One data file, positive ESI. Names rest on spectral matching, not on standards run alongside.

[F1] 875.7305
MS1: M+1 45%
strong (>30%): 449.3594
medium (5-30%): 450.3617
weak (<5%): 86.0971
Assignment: C52H100NaO8+; most likely C26H50O4 as [2M+Na]+. No structure assigned. This ion alone may not settle the call. Estimated probability 0.92. tR 420 s. Energy setting: 40.
Peaks: 449.3594 = C26H50NaO4+

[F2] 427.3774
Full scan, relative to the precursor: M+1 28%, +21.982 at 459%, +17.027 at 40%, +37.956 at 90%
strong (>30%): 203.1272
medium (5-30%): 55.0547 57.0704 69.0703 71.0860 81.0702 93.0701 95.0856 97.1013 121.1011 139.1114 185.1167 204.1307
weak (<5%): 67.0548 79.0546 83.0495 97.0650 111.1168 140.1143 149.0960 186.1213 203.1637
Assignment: C26H51O4+; most likely C26H50O4 as [M+H]+. No structure assigned. Estimated probability 0.99. tR 420 s. Energy setting: 40.
Peaks: 203.1272 = C10H19O4+; 185.1167 = C10H17O3+; 139.1114 = C9H15O+; 121.1011 = C9H13+; 97.1013 = C7H13+; 97.0650 = C6H9O+; 95.0856 = C7H11+; 93.0701 = C7H9+; 81.0702 = C6H9+; 71.0860 = C5H11+; 69.0703 = C5H9+; 57.0704 = C4H9+; 55.0547 = C4H7+
Ranked candidates for C26H50O4 [M+H]+: bis (2ethylhexyl) sebacate, CCCCC(CC)COC(=O)CCCCCCCCC(=O)OCC(CC)CCCC: 0.11; Dioctyl sebacate, CCCCCCCCOC(=O)CCCCCCCCC(=O)OCCCCCCCC: 0.08; other: 0.81

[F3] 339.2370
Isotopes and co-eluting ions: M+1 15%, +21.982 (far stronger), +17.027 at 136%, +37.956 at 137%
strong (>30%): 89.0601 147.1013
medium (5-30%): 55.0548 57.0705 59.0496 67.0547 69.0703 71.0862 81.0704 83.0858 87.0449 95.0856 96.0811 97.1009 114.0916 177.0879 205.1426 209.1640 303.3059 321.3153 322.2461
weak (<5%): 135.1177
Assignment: C16H35O7+; most likely C16H34O7 as [M+H]+. No structure assigned. Estimated probability 0.98. tR 420 s. Energy setting: 40.
Peaks: 147.1013 = C7H15O3+; 135.1177 = C10H15+; 97.1009 = C7H13+; 95.0856 = C7H11+; 89.0601 = C4H9O2+; 87.0449 = C4H7O2+; 83.0858 = C6H11+; 81.0704 = C6H9+; 71.0862 = C5H11+; 69.0703 = C5H9+; 67.0547 = C5H7+; 59.0496 = C3H7O+; 57.0705 = C4H9+; 55.0548 = C4H7+
Ranked candidates for C16H34O7 [M+H]+: CC(O)COC(C)COC(C)COC(C)COCCOCCO: 0.09; CC(CO)OCC(C)OCC(C)OCC(C)OCCOCCO (in silico): 0.03; other: 0.88

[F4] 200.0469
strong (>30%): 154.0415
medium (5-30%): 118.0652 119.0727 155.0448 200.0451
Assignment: Fenclonine, C9H10ClNO2, [M+H]+, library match (level 2). SMILES NC(Cc1ccc(Cl)cc1)C(=O)O. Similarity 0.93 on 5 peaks. tR 420 s. Energy setting: 40.
Peaks: 154.0415 = C8H9ClN+ (CH2O2 lost); 119.0727 = C8H9N+•; 118.0652 = C8H8N+ (CH3ClO2 lost)

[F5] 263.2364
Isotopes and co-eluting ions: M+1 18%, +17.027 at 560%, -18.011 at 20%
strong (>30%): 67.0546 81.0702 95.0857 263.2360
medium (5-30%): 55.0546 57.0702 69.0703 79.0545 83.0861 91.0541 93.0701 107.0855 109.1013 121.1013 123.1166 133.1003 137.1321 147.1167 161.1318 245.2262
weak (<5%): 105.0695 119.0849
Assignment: The ion is C18H31O+. Estimated probability 1.00. tR 420 s. Energy setting: 40.
Peaks: 263.2360 = precursor; 245.2262 = C18H29+ (H2O lost); 161.1318 = C12H17+; 147.1167 = C11H15+; 137.1321 = C10H17+; 123.1166 = C9H15+; 121.1013 = C9H13+; 119.0849 = C9H11+; 109.1013 = C8H13+; 107.0855 = C8H11+; 105.0695 = C8H9+; 95.0857 = C7H11+; 93.0701 = C7H9+; 91.0541 = C7H7+; 83.0861 = C6H11+; 81.0702 = C6H9+; 79.0545 = C6H7+; 69.0703 = C5H9+; 67.0546 = C5H7+; 57.0702 = C4H9+; 55.0546 = C4H7+

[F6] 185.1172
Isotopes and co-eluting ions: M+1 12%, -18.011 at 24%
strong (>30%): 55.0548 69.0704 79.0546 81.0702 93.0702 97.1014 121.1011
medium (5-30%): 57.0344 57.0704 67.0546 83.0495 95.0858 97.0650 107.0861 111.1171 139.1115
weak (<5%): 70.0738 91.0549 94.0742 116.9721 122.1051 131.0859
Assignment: The ion is C10H17O3+. Possibly formed in the source. Estimated probability 1.00. tR 420 s. Energy setting: 40.
Peaks: 139.1115 = C9H15O+ (CH2O2 lost); 131.0859 = C10H11+ (3 H2O lost); 121.1011 = C9H13+ (CH2O2 + H2O lost); 111.1171 = C8H15+ (C2H2O3 lost); 107.0861 = C8H11+ (C2H6O3 lost); 97.1014 = C7H13+ (C3H4O3 lost); 97.0650 = C6H9O+ (C4H8O2 lost); 95.0858 = C7H11+ (C3H6O3 lost); 93.0702 = C7H9+ (C3H8O3 lost); 83.0495 = C5H7O+; 81.0702 = C6H9+; 79.0546 = C6H7+; 69.0704 = C5H9+; 67.0546 = C5H7+; 57.0704 = C4H9+; 57.0344 = C3H5O+; 55.0548 = C4H7+

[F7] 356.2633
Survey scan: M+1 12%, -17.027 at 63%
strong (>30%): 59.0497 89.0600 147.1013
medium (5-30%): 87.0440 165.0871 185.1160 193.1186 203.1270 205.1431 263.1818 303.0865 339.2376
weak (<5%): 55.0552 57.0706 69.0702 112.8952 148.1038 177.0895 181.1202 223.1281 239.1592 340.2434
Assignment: C16H38NO7+; most likely C16H34O7 as [M+NH4]+. No structure assigned. Estimated probability 0.96. tR 421 s. Energy setting: 40.
Peaks: 339.2376 = C16H35O7+ (NH3 lost); 147.1013 = C7H15O3+; 89.0600 = C4H9O2+; 87.0440 = C4H7O2+; 59.0497 = C3H7O+
Ranked candidates for C16H34O7 [M+NH4]+: CC(O)COC(C)COC(C)COC(C)COCCOCCO: 0.15; OCCCOCCCOCCCOCCCOCCOCCO (in silico): 0.04; other: 0.81

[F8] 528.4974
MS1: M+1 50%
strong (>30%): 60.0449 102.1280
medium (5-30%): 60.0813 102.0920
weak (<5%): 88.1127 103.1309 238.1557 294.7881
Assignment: Precursor ion composition C32H66NO4+; no structure assigned. tR 421 s. Energy setting: 40.

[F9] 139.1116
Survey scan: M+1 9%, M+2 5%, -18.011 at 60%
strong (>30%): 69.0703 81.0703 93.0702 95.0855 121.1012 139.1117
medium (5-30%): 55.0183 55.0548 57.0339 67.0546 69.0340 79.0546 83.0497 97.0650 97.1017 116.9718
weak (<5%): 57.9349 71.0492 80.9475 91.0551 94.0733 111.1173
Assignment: The ion is C9H15O+. Possibly formed in the source. Estimated probability 1.00. tR 421 s. Energy setting: 40.
Peaks: 139.1117 = precursor; 121.1012 = C9H13+ (H2O lost); 111.1173 = C8H15+ (CO lost); 97.1017 = C7H13+ (C2H2O lost); 97.0650 = C6H9O+ (C3H6 lost); 95.0855 = C7H11+ (C2H4O lost); 93.0702 = C7H9+ (C2H6O lost); 91.0551 = C7H7+ (C2H8O lost); 83.0497 = C5H7O+ (C4H8 lost); 81.0703 = C6H9+ (C3H6O lost); 79.0546 = C6H7+ (C3H8O lost); 71.0492 = C4H7O+ (C5H8 lost); 69.0703 = C5H9+ (C4H6O lost); 69.0340 = C4H5O+ (C5H10 lost); 67.0546 = C5H7+ (C4H8O lost); 57.0339 = C3H5O+ (C6H10 lost); 55.0548 = C4H7+ (C5H8O lost); 55.0183 = C3H3O+ (C6H12 lost)

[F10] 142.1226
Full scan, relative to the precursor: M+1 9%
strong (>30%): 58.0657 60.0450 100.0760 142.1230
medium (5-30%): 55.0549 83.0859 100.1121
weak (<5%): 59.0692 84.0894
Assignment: The ion is C8H16NO+. Estimated probability 0.99. tR 421 s. Energy setting: 40.
Peaks: 142.1230 = precursor; 100.1121 = C6H14N+ (C2H2O lost); 100.0760 = C5H10NO+ (C3H6 lost); 83.0859 = C6H11+ (C2H5NO lost); 60.0450 = C2H6NO+ (C6H10 lost); 58.0657 = C3H8N+ (C5H8O lost); 55.0549 = C4H7+ (C4H9NO lost)
Ranked candidates for C8H15NO [M+H]+: 4,4,6-trimethyl-2-methylidene-1,3-oxazinane, C=C1NC(C)(C)CC(C)O1: 0.17; N-hex-5-en-3-ylacetamide, C=CCC(CC)NC(C)=O: 0.05; N-(2-methylpent-4-en-2-yl)acetamide, C=CCC(C)(C)NC(C)=O: 0.03; other: 0.75

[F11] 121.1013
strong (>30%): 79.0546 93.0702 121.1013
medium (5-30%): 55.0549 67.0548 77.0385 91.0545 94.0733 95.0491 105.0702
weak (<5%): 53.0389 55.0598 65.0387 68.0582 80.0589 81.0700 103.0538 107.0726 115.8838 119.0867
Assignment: The ion is C9H13+. Possibly formed in the source. Estimated probability 1.00. tR 421 s. Energy setting: 40.
Peaks: 121.1013 = precursor; 105.0702 = C8H9+ (CH4 lost); 93.0702 = C7H9+ (C2H4 lost); 91.0545 = C7H7+ (C2H6 lost); 79.0546 = C6H7+ (C3H6 lost); 77.0385 = C6H5+ (C3H8 lost); 67.0548 = C5H7+ (C4H6 lost); 55.0549 = C4H7+ (C5H6 lost)

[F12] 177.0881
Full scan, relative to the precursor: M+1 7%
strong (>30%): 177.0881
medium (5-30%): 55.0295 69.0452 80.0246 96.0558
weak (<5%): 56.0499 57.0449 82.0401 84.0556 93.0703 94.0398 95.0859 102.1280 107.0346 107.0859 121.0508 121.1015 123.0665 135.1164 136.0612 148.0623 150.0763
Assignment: The ion is C7H9N6+. Estimated probability 0.91. tR 421 s. Energy setting: 40.
Peaks: 177.0881 = precursor; 148.0623 = C6H6N5+ (CH3N lost); 136.0612 = C5H6N5+ (C2H3N lost); 123.0665 = C5H7N4+ (C2H2N2 lost); 121.0508 = C5H5N4+ (C2H4N2 lost); 107.0346 = C4H3N4+ (C3H6N2 lost); 96.0558 = C4H6N3+ (C3H3N3 lost); 94.0398 = C4H4N3+ (C3H5N3 lost); 84.0556 = C3H6N3+ (C4H3N3 lost); 82.0401 = C3H4N3+ (C4H5N3 lost); 80.0246 = C3H2N3+ (C4H7N3 lost); 69.0452 = C3H5N2+; 57.0449 = C2H5N2+; 56.0499 = C3H6N+; 55.0295 = C2H3N2+

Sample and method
Sample origin: Homo sapiens
Mass spectrometer: Thermo Q Exactive HF-X Orbitrap
Method: positive ion mode
Material: gastric cancer cells
Strain: SNU-668 Erastin-resistant
Genotype: non-targeting control shRNA
Sample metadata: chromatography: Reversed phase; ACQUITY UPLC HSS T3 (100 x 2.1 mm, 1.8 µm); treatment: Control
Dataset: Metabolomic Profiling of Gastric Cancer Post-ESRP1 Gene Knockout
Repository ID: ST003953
